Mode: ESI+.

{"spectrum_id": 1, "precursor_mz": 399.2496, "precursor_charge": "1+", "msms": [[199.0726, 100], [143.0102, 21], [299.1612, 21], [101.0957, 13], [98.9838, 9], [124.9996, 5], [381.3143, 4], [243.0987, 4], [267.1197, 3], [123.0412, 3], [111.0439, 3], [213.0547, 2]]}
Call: C18H39O7P, [M+H]+: Tri(butoxyethyl)phosphate or an isomer (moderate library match). CCCCOCCOP(=O)(OCCOCCCC)OCCOCCCC. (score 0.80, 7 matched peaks). Observed at 6.3 min.
Peaks: 98.9838 H4O4P+ | 101.0957 C6H13O+ | 124.9996 C2H6O4P+ | 143.0102 C2H8O5P+ | 199.0726 C6H16O5P+ | 243.0987 C8H20O6P+ | 299.1612 C12H28O6P+

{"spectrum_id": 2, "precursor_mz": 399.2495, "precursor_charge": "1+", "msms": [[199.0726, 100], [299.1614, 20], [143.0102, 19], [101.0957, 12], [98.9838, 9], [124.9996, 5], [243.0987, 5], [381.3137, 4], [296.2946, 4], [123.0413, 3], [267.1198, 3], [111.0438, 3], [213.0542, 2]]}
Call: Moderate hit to Tri(butoxyethyl)phosphate, CCCCOCCOP(=O)(OCCOCCCC)OCCOCCCC; C18H39O7P as [M+H]+. The formula is firmer than the structure. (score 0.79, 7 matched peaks). Observed at 6.8 min.
Peaks: 98.9838 H4O4P+ | 101.0957 C6H13O+ | 124.9996 C2H6O4P+ | 143.0102 C2H8O5P+ | 199.0726 C6H16O5P+ | 243.0987 C8H20O6P+ | 299.1614 C12H28O6P+

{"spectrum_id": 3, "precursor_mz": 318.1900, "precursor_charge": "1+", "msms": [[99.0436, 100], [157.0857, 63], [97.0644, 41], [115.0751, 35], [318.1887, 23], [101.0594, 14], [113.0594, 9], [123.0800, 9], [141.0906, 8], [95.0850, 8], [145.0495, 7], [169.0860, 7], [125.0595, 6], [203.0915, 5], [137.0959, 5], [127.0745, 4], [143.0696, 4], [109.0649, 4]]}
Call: The ion is C15H28NO6+. Observed at 10.8 min.
Peaks: 95.0850 C7H11+ | 97.0644 C6H9O+ | 99.0436 C5H7O2+ | 101.0594 C5H9O2+ | 113.0594 C6H9O2+ | 115.0751 C6H11O2+ | 123.0800 C8H11O+ | 125.0595 C7H9O2+ | 127.0745 C7H11O2+ | 137.0959 C9H13O+ | 141.0906 C8H13O2+ | 143.0696 C7H11O3+ | 145.0495 C6H9O4+ | 157.0857 C8H13O3+ | 169.0860 C9H13O3+ | 203.0915 C9H15O5+ | 318.1887 C15H28NO6+ precursor

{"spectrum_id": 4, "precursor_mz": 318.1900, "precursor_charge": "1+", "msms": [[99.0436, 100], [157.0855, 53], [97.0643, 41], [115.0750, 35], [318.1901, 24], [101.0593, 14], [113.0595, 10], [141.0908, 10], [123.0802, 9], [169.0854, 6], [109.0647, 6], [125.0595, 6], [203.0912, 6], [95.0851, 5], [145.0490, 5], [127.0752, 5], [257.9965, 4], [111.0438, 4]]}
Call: The ion is C15H28NO6+. Observed at 12.7 min.
Peaks: 95.0851 C7H11+ | 97.0643 C6H9O+ | 99.0436 C5H7O2+ | 101.0593 C5H9O2+ | 109.0647 C7H9O+ | 113.0595 C6H9O2+ | 115.0750 C6H11O2+ | 123.0802 C8H11O+ | 125.0595 C7H9O2+ | 127.0752 C7H11O2+ | 141.0908 C8H13O2+ | 145.0490 C6H9O4+ | 157.0855 C8H13O3+ | 169.0854 C9H13O3+ | 203.0912 C9H15O5+ | 318.1901 C15H28NO6+ precursor

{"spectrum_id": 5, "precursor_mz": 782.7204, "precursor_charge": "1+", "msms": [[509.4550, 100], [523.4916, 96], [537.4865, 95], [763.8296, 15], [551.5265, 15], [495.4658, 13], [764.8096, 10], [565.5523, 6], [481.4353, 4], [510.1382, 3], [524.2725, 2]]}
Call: Ion formula probably C48H96NO6+. Observed at 27.5 min.
Peaks: 509.4550 C32H61O4+ | 537.4865 C34H65O4+ | 565.5523 C37H73O3+

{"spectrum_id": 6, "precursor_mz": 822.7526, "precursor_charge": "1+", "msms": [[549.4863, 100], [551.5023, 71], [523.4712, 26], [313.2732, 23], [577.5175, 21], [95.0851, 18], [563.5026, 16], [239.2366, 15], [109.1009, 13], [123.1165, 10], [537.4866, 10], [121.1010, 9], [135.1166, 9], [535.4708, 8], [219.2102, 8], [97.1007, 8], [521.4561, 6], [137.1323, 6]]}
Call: [M+NH4]+ of TG 48:1, C51H96O6 (rule-based lipid annotation). Observed at 27.8 min.
Peaks: 95.0851 C7H11+ | 97.1007 C7H13+ | 109.1009 C8H13+ | 121.1010 C9H13+ | 123.1165 C9H15+ | 135.1166 C10H15+ | 137.1323 C10H17+ | 219.2102 C16H27+ | 239.2366 C16H31O+ | 313.2732 C19H37O3+ | 521.4561 C33H61O4+ | 523.4712 C33H63O4+ | 535.4708 C34H63O4+ | 537.4866 C34H65O4+ | 549.4863 C35H65O4+ | 551.5023 C35H67O4+ | 563.5026 C36H67O4+ | 577.5175 C37H69O4+

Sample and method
Acquired on: LTQ Velos ETD
Study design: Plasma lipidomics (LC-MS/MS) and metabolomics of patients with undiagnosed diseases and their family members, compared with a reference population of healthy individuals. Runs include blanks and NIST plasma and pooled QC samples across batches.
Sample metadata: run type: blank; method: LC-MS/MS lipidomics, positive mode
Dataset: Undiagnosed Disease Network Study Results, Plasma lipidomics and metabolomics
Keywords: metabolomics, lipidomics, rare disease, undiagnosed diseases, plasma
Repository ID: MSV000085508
